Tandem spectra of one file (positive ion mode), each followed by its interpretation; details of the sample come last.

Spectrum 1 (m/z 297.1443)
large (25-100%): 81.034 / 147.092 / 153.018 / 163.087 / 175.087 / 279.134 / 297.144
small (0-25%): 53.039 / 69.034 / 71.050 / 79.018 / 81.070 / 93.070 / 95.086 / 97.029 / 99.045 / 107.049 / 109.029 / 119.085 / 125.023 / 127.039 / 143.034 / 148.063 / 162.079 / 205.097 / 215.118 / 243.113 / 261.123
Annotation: C14H21N2O5+; most likely C14H20N2O5 as [M+H]+. No structure assigned. Collision energy 27.5.
Fragment ions: 297.144 C14H21N2O5+ (precursor); 279.134 C14H19N2O4+; 261.123 C14H17N2O3+; 243.113 C14H15N2O2+; 215.118 C13H15N2O+; 205.097 C11H13N2O2+; 175.087 C10H11N2O+; 163.087 C9H11N2O+; 153.018 C7H5O4+; 147.092 C9H11N2+; 109.029 C6H5O2+; 99.045 C5H7O2+; 97.029 C5H5O2+; 81.034 C5H5O+; 69.034 C4H5O+; 53.039 C4H5+

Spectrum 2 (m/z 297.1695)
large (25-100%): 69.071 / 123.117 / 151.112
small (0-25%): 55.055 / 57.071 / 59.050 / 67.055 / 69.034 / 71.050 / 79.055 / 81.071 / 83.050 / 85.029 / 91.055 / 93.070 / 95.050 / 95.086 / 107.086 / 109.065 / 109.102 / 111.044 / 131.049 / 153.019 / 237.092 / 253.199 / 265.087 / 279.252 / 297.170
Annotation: The ion is C16H25O5+. Collision energy 27.5.
Fragment ions: 297.170 C16H25O5+ (precursor); 151.112 C10H15O+; 123.117 C9H15+; 111.044 C6H7O2+; 109.102 C8H13+; 95.086 C7H11+; 85.029 C4H5O2+; 83.050 C5H7O+; 81.071 C6H9+; 69.071 C5H9+; 69.034 C4H5O+; 67.055 C5H7+

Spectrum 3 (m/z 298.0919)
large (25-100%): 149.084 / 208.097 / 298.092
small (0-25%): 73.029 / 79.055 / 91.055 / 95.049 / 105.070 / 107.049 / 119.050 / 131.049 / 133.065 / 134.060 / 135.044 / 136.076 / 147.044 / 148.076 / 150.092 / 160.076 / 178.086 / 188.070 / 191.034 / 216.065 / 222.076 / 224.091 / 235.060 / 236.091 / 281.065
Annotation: The ion is C13H16NO7+. Collision energy 27.5.
Fragment ions: 298.092 C13H16NO7+ (precursor); 236.091 C12H14NO4+; 235.060 C12H11O5+; 224.091 C11H14NO4+; 222.076 C11H12NO4+; 216.065 C12H10NO3+; 208.097 C11H14NO3+; 191.034 C10H7O4+; 188.070 C11H10NO2+; 178.086 C10H12NO2+; 150.092 C9H12NO+; 149.084 C9H11NO+•; 148.076 C9H10NO+; 147.044 C9H7O2+; 136.076 C8H10NO+; 135.044 C8H7O2+; 134.060 C8H8NO+; 119.050 C8H7O+; 107.049 C7H7O+; 91.055 C7H7+

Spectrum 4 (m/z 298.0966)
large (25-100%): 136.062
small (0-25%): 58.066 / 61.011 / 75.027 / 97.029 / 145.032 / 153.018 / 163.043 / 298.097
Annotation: [M+H]+ of 5'-methylthioadenosine (C11H15N5O3S); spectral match. CSCC1OC(n2cnc3c(N)ncnc32)C(O)C1O. Belongs to Nucleosides, nucleotides, and analogues > 5-deoxyribonucleosides. Collision energy 27.5.
Fragment ions: 298.097 C11H16N5O3S+ (precursor); 163.043 C6H11O3S+ (piece *C1OC(CSC)C(O)C1O); 145.032 C6H9O2S+; 136.062 C5H6N5+ protonated adenine; 97.029 C5H5O2+; 75.027 C3H7S+; 61.011 C2H5S+

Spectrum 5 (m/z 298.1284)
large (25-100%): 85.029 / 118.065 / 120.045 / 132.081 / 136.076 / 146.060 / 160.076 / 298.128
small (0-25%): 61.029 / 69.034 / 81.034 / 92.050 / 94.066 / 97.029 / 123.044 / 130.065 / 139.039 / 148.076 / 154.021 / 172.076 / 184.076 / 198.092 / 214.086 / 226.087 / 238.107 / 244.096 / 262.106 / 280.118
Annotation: C14H20NO6+; most likely C14H19NO6 as [M+H]+. No structure assigned. Collision energy 27.5.
Possible structures for C14H19NO6 [M+H]+ (probability): Nc1ccccc1C(=O)CC1OC(CO)C(O)C(O)C1O (in silico) 0.13; N-(4-acetylphenyl)-beta-d-galactopyranosylamine, CC(=O)c1ccc(NC2OC(CO)C(O)C(O)C2O)cc1 0.04; other 0.83
Fragment ions: 298.128 C14H20NO6+ (precursor); 280.118 C14H18NO5+; 244.096 C14H14NO3+; 238.107 C12H16NO4+; 226.087 C14H12NO2+; 214.086 C13H12NO2+; 198.092 C13H12NO+; 184.076 C12H10NO+; 172.076 C11H10NO+; 160.076 C10H10NO+; 148.076 C9H10NO+; 146.060 C9H8NO+; 139.039 C7H7O3+; 136.076 C8H10NO+; 132.081 C9H10N+; 130.065 C9H8N+; 123.044 C7H7O2+; 120.045 C7H6NO+; 118.065 C8H8N+; 97.029 C5H5O2+; 94.066 C6H8N+; 92.050 C6H6N+; 85.029 C4H5O2+; 81.034 C5H5O+; 69.034 C4H5O+; 61.029 C2H5O2+

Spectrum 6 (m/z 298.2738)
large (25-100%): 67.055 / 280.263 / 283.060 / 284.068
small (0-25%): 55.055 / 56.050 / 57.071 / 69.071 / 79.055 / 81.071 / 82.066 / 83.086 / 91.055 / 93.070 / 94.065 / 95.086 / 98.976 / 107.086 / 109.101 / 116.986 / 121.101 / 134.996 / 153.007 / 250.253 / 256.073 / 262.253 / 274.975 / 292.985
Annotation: The ion is C18H36NO2+. Collision energy 27.5.
Fragment ions: 280.263 C18H34NO+; 262.253 C18H32N+; 250.253 C17H32N+; 121.101 C9H13+; 109.101 C8H13+; 107.086 C8H11+; 95.086 C7H11+; 94.065 C6H8N+; 93.070 C7H9+; 91.055 C7H7+; 83.086 C6H11+; 82.066 C5H8N+; 81.071 C6H9+; 79.055 C6H7+; 69.071 C5H9+; 67.055 C5H7+; 57.071 C4H9+; 56.050 C3H6N+; 55.055 C4H7+

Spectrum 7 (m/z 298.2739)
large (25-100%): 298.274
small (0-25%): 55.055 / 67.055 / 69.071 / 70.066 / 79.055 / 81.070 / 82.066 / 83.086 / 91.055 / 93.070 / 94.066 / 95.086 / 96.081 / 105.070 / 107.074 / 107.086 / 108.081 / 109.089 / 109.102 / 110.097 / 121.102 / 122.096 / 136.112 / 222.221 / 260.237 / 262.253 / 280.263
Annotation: C18H36NO2+; most likely C18H35NO2 as [M+H]+. No structure assigned. Collision energy 27.5.
Possible structures for C18H35NO2 [M+H]+ (probability): Streptoaminal-9i, CC(C)CCCCCCC1CC(O)CC2(CCCCN2)O1 0.16; Streptoaminal-9n, CCCCCCCCCC1CC(O)CC2(CCCCN2)O1 0.07; other 0.77
Fragment ions: 298.274 C18H36NO2+ (precursor); 280.263 C18H34NO+; 262.253 C18H32N+; 222.221 C15H28N+; 136.112 C9H14N+; 122.096 C8H12N+; 121.102 C9H13+; 110.097 C7H12N+; 109.102 C8H13+; 108.081 C7H10N+; 107.086 C8H11+; 105.070 C8H9+; 96.081 C6H10N+; 95.086 C7H11+; 94.066 C6H8N+; 93.070 C7H9+; 91.055 C7H7+; 83.086 C6H11+; 82.066 C5H8N+; 81.070 C6H9+; 79.055 C6H7+; 70.066 C4H8N+; 69.071 C5H9+; 67.055 C5H7+; 55.055 C4H7+

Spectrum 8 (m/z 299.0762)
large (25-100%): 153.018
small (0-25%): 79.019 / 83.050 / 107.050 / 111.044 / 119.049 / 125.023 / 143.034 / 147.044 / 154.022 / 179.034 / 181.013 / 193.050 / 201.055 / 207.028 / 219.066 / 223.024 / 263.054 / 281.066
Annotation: The ion is C13H15O8+. Class: Benzene and substituted derivatives. Collision energy 27.5.
Possible structures (probability): O=C(OC1COC2C(O)COC12)c1cc(O)c(O)c(O)c1 as [M+H]+ 0.08; CC1OC(O)C(OC(=O)c2cc(O)c(O)c(O)c2)C(O)C1O as [M+H-H2O]+ (in silico) 0.06; CC(O)C(O)C(O)C(C=O)OC(=O)c1cc(O)c(O)c(O)c1 as [M+H-H2O]+ (in silico) 0.06; CC1OC(O)C(O)C(OC(=O)c2cc(O)c(O)c(O)c2)C1O as [M+H-H2O]+ 0.05; other 0.75
Fragment ions: 207.028 C10H7O5+; 153.018 C7H5O4+; 143.034 C6H7O4+; 107.050 C7H7O+; 79.019 C5H3O+

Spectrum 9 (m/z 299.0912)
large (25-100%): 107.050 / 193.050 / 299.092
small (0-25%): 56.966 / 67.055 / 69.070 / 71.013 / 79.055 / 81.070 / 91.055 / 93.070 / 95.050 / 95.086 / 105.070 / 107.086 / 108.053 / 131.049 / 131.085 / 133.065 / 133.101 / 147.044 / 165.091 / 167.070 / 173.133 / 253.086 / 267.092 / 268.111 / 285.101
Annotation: The ion is C17H15O5+. Collision energy 27.5.
Fragment ions: 299.092 C17H15O5+ (precursor); 193.050 C10H9O4+; 107.050 C7H7O+

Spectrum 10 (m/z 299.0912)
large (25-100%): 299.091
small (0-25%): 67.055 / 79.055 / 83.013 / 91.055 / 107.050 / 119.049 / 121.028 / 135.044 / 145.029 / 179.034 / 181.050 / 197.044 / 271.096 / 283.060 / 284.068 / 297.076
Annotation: C17H15O5+; most likely C17H14O5 as [M+H]+. No structure assigned. Collision energy 27.5.
Possible structures for C17H14O5 [M+H]+ (probability): Syzalterin, Cc1c(O)c(C)c2oc(-c3ccc(O)cc3)cc(=O)c2c1O 0.21; 4',5,7-Trihydroxy-6,8-dimethylisoflavone, Cc1c(O)c(C)c2occ(-c3ccc(O)cc3)c(=O)c2c1O 0.03; other 0.76
Fragment ions: 299.091 C17H15O5+ (precursor); 284.068 C16H12O5+•; 283.060 C16H11O5+; 271.096 C16H15O4+; 197.044 C9H9O5+; 181.050 C9H9O4+; 179.034 C9H7O4+; 145.029 C9H5O2+; 135.044 C8H7O2+; 121.028 C7H5O2+; 119.049 C8H7O+; 107.050 C7H7O+; 91.055 C7H7+; 83.013 C4H3O2+; 79.055 C6H7+; 67.055 C5H7+

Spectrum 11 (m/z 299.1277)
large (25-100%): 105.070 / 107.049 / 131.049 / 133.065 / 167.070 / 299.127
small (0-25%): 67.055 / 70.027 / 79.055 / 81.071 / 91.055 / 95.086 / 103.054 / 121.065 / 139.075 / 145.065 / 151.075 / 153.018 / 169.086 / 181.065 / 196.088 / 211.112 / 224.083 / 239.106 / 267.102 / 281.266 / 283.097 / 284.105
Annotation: The ion is C18H19O4+. Collision energy 27.5.
Fragment ions: 299.127 C18H19O4+ (precursor); 283.097 C17H15O4+; 267.102 C17H15O3+; 239.106 C16H15O2+; 211.112 C15H15O+; 196.088 C14H12O+•; 181.065 C13H9O+; 169.086 C9H13O3+; 167.070 C9H11O3+; 153.018 C7H5O4+; 151.075 C9H11O2+; 145.065 C10H9O+; 139.075 C8H11O2+; 133.065 C9H9O+; 131.049 C9H7O+; 121.065 C8H9O+; 107.049 C7H7O+; 105.070 C8H9+; 103.054 C8H7+; 95.086 C7H11+; 91.055 C7H7+; 81.071 C6H9+; 79.055 C6H7+; 67.055 C5H7+

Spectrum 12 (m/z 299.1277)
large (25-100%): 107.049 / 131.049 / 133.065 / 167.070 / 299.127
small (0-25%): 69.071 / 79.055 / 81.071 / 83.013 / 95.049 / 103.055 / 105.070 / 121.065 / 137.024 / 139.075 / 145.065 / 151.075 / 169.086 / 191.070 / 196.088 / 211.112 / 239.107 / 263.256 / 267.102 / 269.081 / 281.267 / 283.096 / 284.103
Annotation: The ion is C18H19O4+. Collision energy 27.5.
Fragment ions: 299.127 C18H19O4+ (precursor); 283.096 C17H15O4+; 269.081 C16H13O4+; 267.102 C17H15O3+; 239.107 C16H15O2+; 211.112 C15H15O+; 196.088 C14H12O+•; 191.070 C11H11O3+; 169.086 C9H13O3+; 167.070 C9H11O3+; 151.075 C9H11O2+; 145.065 C10H9O+; 139.075 C8H11O2+; 137.024 C7H5O3+; 133.065 C9H9O+; 131.049 C9H7O+; 121.065 C8H9O+; 107.049 C7H7O+; 105.070 C8H9+; 103.055 C8H7+; 95.049 C6H7O+; 83.013 C4H3O2+; 81.071 C6H9+; 79.055 C6H7+; 69.071 C5H9+

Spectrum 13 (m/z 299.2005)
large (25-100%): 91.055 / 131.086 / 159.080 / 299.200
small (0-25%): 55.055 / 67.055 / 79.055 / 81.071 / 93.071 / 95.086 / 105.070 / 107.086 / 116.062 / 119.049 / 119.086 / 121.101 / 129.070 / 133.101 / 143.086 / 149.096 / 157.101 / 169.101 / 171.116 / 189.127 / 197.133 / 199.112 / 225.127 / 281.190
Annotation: The ion is C20H27O2+. Collision energy 27.5.
Fragment ions: 299.200 C20H27O2+ (precursor); 281.190 C20H25O+; 199.112 C14H15O+; 159.080 C11H11O+; 157.101 C12H13+; 149.096 C10H13O+; 143.086 C11H11+; 133.101 C10H13+; 131.086 C10H11+; 129.070 C10H9+; 121.101 C9H13+; 119.086 C9H11+; 119.049 C8H7O+; 107.086 C8H11+; 105.070 C8H9+; 95.086 C7H11+; 93.071 C7H9+; 91.055 C7H7+; 81.071 C6H9+; 79.055 C6H7+

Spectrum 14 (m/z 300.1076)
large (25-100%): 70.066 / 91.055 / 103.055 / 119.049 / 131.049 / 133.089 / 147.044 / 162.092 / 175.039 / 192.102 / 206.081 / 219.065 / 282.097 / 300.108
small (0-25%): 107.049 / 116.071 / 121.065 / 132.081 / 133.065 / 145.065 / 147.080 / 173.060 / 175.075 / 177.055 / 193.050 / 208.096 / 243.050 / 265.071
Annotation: The ion is C13H18NO7+. Collision energy 27.5.
Fragment ions: 300.108 C13H18NO7+ (precursor); 282.097 C13H16NO6+; 265.071 C13H13O6+; 243.050 C10H11O7+; 219.065 C12H11O4+; 208.096 C11H14NO3+; 206.081 C11H12NO3+; 193.050 C10H9O4+; 192.102 C11H14NO2+; 177.055 C10H9O3+; 175.075 C11H11O2+; 175.039 C10H7O3+; 173.060 C11H9O2+; 162.092 C10H12NO+; 147.080 C10H11O+; 147.044 C9H7O2+; 145.065 C10H9O+; 133.089 C9H11N+•; 133.065 C9H9O+; 132.081 C9H10N+; 131.049 C9H7O+; 121.065 C8H9O+; 119.049 C8H7O+; 116.071 C5H10NO2+; 107.049 C7H7O+; 103.055 C8H7+; 91.055 C7H7+; 70.066 C4H8N+

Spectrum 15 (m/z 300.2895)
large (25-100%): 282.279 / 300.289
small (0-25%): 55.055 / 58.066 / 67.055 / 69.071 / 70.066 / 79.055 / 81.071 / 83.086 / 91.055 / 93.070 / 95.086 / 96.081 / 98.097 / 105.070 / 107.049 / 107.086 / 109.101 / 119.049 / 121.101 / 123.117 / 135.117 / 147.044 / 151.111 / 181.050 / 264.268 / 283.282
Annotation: C18H38NO2+; most likely C18H37NO2 as [M+H]+. No structure assigned. Collision energy 27.5.
Possible structures for C18H37NO2 [M+H]+ (probability): 6-(11-hydroxydodecyl)-2-methylpiperidin-3-ol, CC(O)CCCCCCCCCCC1CCC(O)C(C)N1 0.05; 5-dodecyl-2-(hydroxymethyl)piperidin-3-ol, CCCCCCCCCCCCC1CNC(CO)C(O)C1 0.04; 6-(10-hydroxydodecyl)-2-methylpiperidin-3-ol, CCC(O)CCCCCCCCCC1CCC(O)C(C)N1 0.03; other 0.88
Fragment ions: 300.289 C18H38NO2+ (precursor); 282.279 C18H36NO+; 264.268 C18H34N+; 123.117 C9H15+; 109.101 C8H13+; 107.086 C8H11+; 98.097 C6H12N+; 95.086 C7H11+; 93.070 C7H9+; 91.055 C7H7+; 83.086 C6H11+; 81.071 C6H9+; 79.055 C6H7+; 70.066 C4H8N+; 69.071 C5H9+; 67.055 C5H7+; 58.066 C3H8N+; 55.055 C4H7+

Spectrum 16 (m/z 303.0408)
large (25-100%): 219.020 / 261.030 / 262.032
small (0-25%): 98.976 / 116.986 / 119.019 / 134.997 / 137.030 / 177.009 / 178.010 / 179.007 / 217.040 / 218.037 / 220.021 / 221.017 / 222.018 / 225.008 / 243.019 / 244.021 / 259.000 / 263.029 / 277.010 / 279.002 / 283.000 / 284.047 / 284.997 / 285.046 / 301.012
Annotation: Unknown. Collision energy 27.5.

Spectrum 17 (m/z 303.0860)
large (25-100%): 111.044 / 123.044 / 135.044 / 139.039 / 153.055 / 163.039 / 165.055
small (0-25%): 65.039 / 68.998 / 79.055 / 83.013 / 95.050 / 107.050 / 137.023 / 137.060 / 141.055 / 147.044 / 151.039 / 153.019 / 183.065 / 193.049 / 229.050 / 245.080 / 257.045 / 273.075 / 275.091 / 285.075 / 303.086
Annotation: C16H15O6+; most likely C16H14O6 as [M+H]+. No structure assigned. Collision energy 27.5.
Fragment ions: 303.086 C16H15O6+ (precursor); 285.075 C16H13O5+; 275.091 C15H15O5+; 273.075 C15H13O5+; 257.045 C14H9O5+; 245.080 C14H13O4+; 229.050 C13H9O4+; 193.049 C10H9O4+; 183.065 C9H11O4+; 165.055 C9H9O3+; 163.039 C9H7O3+; 153.055 C8H9O3+; 153.019 C7H5O4+; 151.039 C8H7O3+; 147.044 C9H7O2+; 141.055 C7H9O3+; 139.039 C7H7O3+; 137.060 C8H9O2+; 137.023 C7H5O3+; 135.044 C8H7O2+; 123.044 C7H7O2+; 111.044 C6H7O2+; 107.050 C7H7O+; 95.050 C6H7O+; 83.013 C4H3O2+; 79.055 C6H7+; 68.998 C3HO2+; 65.039 C5H5+

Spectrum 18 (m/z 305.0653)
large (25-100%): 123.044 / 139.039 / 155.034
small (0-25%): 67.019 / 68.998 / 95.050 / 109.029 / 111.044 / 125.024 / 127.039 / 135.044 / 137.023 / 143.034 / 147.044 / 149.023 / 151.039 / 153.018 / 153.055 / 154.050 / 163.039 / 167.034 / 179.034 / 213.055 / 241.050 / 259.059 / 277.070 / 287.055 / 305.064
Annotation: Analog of Gossypetin (O=c1c(O)c(-c2ccc(O)c(O)c2)oc2c(O)c(O)cc(O)c12); mass difference -13.9793, +H2 -O. Likely C15H12O7, observed as [M+H]+. The scaffold is a hypothesis. Collision energy 27.5.
Fragment ions: 305.064 C15H13O7+ (precursor); 287.055 C15H11O6+; 213.055 C13H9O3+; 167.034 C8H7O4+; 163.039 C9H7O3+; 155.034 C7H7O4+; 153.018 C7H5O4+; 147.044 C9H7O2+; 139.039 C7H7O3+; 137.023 C7H5O3+; 135.044 C8H7O2+; 125.024 C6H5O3+; 123.044 C7H7O2+; 111.044 C6H7O2+; 109.029 C6H5O2+; 95.050 C6H7O+; 68.998 C3HO2+

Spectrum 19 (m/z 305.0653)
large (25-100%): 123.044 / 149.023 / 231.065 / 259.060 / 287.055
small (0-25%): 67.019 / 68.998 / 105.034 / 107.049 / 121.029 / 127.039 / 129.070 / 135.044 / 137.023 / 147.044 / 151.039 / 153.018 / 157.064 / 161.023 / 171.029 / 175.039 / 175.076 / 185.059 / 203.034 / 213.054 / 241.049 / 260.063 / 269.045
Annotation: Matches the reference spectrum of Taxifolin. Formula C15H12O7, ion [M+H]+, structure O=C1c2c(O)cc(O)cc2OC(c2ccc(O)c(O)c2)C1O. The isomer 2-(3,4-dihydroxyphenyl)-3,5,7-trihydroxy-2,3-dihydrochromen-4-one (O=C1C(O)c2c(O)cc(O)cc2OC1c1ccc(O)c(O)c1) fits about as well. Compound class: Phenylpropanoids and polyketides > Flavonoids. Collision energy 27.5.
Fragment ions: 287.055 C15H11O6+; 259.060 C14H11O5+; 241.049 C14H9O4+; 231.065 C13H11O4+; 213.054 C13H9O3+; 203.034 C11H7O4+; 185.059 C12H9O2+; 175.076 C11H11O2+; 175.039 C10H7O3+; 161.023 C9H5O3+; 157.064 C11H9O+; 153.018 C7H5O4+; 151.039 C8H7O3+; 149.023 C8H5O3+; 147.044 C9H7O2+; 137.023 C7H5O3+; 135.044 C8H7O2+; 129.070 C10H9+; 127.039 C6H7O3+; 123.044 C7H7O2+; 121.029 C7H5O2+; 105.034 C7H5O+; 68.998 C3HO2+; 67.019 C4H3O+

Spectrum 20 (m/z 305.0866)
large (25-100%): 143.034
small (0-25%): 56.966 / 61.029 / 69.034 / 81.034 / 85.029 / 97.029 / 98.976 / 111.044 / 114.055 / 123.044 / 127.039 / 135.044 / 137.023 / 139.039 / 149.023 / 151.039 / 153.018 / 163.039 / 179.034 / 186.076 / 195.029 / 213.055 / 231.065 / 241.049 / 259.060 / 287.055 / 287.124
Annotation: C12H17O9+; most likely C12H16O9 as [M+H]+. No structure assigned. Collision energy 27.5.
Possible structures for C12H16O9 [M+H]+ (probability): O=c1cc(COC2OC(CO)C(O)C(O)C2O)occ1O 0.45; O=c1cc(CO)occ1OC1OC(CO)C(O)C(O)C1O 0.04; other 0.51
Fragment ions: 153.018 C7H5O4+; 149.023 C8H5O3+; 143.034 C6H7O4+; 139.039 C7H7O3+; 123.044 C7H7O2+; 85.029 C4H5O2+

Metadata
Source given for the study: Cheniella glauca
MS platform: Q Exactive
Dataset: Reference metabolome of Cheniella glauca, several tissues, redundant spectra removed
